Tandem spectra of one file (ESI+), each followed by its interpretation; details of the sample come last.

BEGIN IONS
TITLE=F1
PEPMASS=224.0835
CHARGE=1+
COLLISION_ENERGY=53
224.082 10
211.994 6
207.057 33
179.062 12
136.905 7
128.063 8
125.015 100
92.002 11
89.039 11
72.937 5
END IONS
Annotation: The ion is C12H15ClNO+. Estimated probability 0.96. It comes off at 2.6 min.
Assigned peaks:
- 89.039: C7H5+ (loss of C5H10ClNO)
- 125.015: C7H6Cl+ (loss of C5H9NO)
- 179.062: C11H12Cl+ (loss of CH3NO)
- 207.057: C12H12ClO+ (loss of NH3)
- 224.082: precursor

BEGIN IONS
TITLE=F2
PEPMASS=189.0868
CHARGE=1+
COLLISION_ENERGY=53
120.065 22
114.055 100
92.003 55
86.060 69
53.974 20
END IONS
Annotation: C7H13N2O4+; most likely C7H12N2O4 as [M+H]+. No structure assigned. Likely class: Carboxylic acids and derivatives. Estimated probability 0.96. It comes off at 2.6 min.
Ranked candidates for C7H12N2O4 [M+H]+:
- 2-[[(2R)-2-acetamidopropanoyl]amino]acetic acid, CC(=O)NC(C)C(=O)NCC(=O)O (0.16)
- not listed (0.84)
Assigned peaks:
- 86.060: C4H8NO+ (loss of C3H5NO3)
- 114.055: C5H8NO2+ (loss of C2H5NO2)
- 120.065: C4H10NO3+ (loss of C3H3NO)

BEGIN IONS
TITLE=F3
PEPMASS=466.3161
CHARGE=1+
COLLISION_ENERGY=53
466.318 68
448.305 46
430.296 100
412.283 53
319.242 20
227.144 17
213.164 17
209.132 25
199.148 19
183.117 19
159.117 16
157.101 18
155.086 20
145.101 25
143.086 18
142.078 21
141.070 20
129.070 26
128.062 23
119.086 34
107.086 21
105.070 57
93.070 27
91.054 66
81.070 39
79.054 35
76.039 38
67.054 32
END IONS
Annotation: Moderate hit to glycocholic acid, CC(CCC(=O)NCC(=O)O)C1CCC2C3C(O)CC4CC(O)CCC4(C)C3CC(O)C12C; C26H43NO6 as [M+H]+. The formula is firmer than the structure. It comes off at 2.7 min.
Assigned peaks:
- 67.054: C5H7+
- 76.039: C2H6NO2+
- 79.054: C6H7+
- 81.070: C6H9+
- 91.054: C7H7+
- 93.070: C7H9+
- 105.070: C8H9+
- 107.086: C8H11+
- 119.086: C9H11+
- 143.086: C11H11+
- 145.101: C11H13+
- 155.086: C12H11+
- 157.101: C12H13+
- 159.117: C12H15+
- 183.117: C14H15+
- 199.148: C15H19+
- 209.132: C16H17+
- 213.164: C16H21+
- 227.144: C16H19O+
- 319.242: C24H31+ (loss of C2H13NO6)
- 412.283: C23H40O6+•
- 430.296: C26H40NO4+ (loss of 2 H2O)
- 466.318: precursor

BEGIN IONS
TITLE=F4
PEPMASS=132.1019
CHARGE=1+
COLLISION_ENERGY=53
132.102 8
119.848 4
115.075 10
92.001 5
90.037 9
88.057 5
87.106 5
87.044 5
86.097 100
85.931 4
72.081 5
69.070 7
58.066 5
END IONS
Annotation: C6H14NO2+; most likely C6H13NO2 as [M+H]+. No structure assigned. Estimated probability 0.83. It comes off at 2.7 min.
Ranked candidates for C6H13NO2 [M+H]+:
- Isoleucine, CCC(C)C(N)C(=O)O (0.07)
- Leucine, CC(C)CC(N)C(=O)O (0.06)
- not listed (0.87)
Assigned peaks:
- 58.066: C3H8N+ (loss of C3H6O2)
- 69.070: C5H9+ (loss of CH5NO2)
- 72.081: C4H10N+ (loss of C2H4O2)
- 86.097: C5H12N+ (loss of CH2O2)
- 87.044: C4H7O2+ (loss of C2H7N)
- 115.075: C6H11O2+ (loss of NH3)
- 132.102: precursor

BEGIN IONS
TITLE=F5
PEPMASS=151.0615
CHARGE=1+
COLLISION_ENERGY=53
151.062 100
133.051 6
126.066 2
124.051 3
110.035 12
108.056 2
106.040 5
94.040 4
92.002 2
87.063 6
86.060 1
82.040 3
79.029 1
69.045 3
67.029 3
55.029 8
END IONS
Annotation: The ion is C6H7N4O+. Estimated probability 1.00. It comes off at 2.8 min.
Assigned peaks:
- 55.029: C2H3N2+ (loss of C4H4N2O)
- 67.029: C3H3N2+ (loss of C3H4N2O)
- 69.045: C3H5N2+ (loss of C3H2N2O)
- 79.029: C4H3N2+ (loss of C2H4N2O)
- 82.040: C3H4N3+ (loss of C3H3NO)
- 94.040: C4H4N3+ (loss of C2H3NO)
- 106.040: C5H4N3+ (loss of CH3NO)
- 108.056: C5H6N3+ (loss of HNCO)
- 110.035: C4H4N3O+ (loss of C2H3N)
- 124.051: C5H6N3O+ (loss of HCN)
- 133.051: C6H5N4+ (loss of H2O)
- 151.062: precursor

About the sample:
Mass spectrometer: Thermo Q Exactive Orbitrap
Run type: pooled QC
Sample: chromatography: HILIC; Merck SeQuant ZIC-HILIC (150 x 2.1 mm, 5 µm); material: Duodenum
Study: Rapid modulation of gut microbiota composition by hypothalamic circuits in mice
